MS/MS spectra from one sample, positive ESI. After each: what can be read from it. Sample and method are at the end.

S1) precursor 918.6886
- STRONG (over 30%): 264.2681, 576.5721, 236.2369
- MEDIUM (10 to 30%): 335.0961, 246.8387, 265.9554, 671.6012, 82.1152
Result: C50H96NO13+; most likely C50H95NO13 as [M+H]+. No structure assigned. Class: Sphingolipids. Confidence 0.98.
Assigned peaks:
- 236.2369 C16H30N+
- 264.2681 C18H34N+
- 335.0961 C13H19O10+
- 576.5721 C38H74NO2+

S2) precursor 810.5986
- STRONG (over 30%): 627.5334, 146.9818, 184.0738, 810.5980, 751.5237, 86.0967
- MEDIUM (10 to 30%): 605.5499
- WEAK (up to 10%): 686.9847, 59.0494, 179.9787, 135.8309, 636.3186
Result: [M+Na]+ of PC 36:1, C44H86NO8P. Another ion of the same compound would help confirm this. Confidence 0.90.
Assigned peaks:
- 59.0494 C3H7O+
- 86.0967 C5H12N+
- 146.9818 C2H5NaO4P+
- 751.5237 C41H77NaO8P+ (loss of C3H9N)
- 810.5980 precursor

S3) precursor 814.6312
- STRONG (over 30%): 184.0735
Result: C46H89NO8P+; most likely C46H88NO8P as [M+H]+. No structure assigned. Class: Glycerophospholipids. Confidence 0.96.
Assigned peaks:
- 184.0735 C5H15NO4P+

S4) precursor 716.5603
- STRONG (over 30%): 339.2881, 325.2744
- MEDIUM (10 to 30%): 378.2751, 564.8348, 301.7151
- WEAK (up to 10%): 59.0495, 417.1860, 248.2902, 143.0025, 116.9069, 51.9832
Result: The ion is C40H79NO7P+. Confidence 1.00.
Assigned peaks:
- 59.0495 C3H7O+
- 325.2744 C20H37O3+
- 339.2881 C21H39O3+
- 378.2751 C23H38O4+•

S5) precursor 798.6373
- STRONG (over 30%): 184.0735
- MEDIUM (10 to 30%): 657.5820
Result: ether phosphatidylcholine; PC O-38:3; C46H88NO7P; [M+H]+.
Assigned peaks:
- 184.0735 C5H15NO4P+
- 657.5820 C43H77O4+

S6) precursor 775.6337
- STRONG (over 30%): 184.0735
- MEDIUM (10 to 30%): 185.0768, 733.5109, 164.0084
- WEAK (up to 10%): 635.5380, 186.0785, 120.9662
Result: The ion is C43H88N2O7P+. Confidence 0.97.
Assigned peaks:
- 184.0735 C5H15NO4P+
- 635.5380 C36H76O6P+

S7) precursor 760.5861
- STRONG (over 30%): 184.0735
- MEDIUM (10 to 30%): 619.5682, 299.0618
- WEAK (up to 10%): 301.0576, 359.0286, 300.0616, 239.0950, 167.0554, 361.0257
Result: The ion is C42H83NO8P+. Class: Glycerophospholipids. Confidence 0.99.
Assigned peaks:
- 184.0735 C5H15NO4P+
- 619.5682 C40H75O4+

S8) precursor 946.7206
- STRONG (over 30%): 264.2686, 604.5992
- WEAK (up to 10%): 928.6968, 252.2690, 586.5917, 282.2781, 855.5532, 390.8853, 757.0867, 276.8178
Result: Tentative composition C52H100NO13+. Another ion of the same compound would help confirm this. Confidence 0.82.
Assigned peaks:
- 252.2690 C17H34N+
- 264.2686 C18H34N+
- 282.2781 C18H36NO+
- 586.5917 C40H76NO+

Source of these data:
Organism or sample type: Homo sapiens
Acquired on: Thermo Q Exactive Orbitrap
Method: positive polarity, reversed-phase C18
Extract: butanol-methanol (1:1)
Material: LNCaP AI cells
Strain: LNCaP AI
Sample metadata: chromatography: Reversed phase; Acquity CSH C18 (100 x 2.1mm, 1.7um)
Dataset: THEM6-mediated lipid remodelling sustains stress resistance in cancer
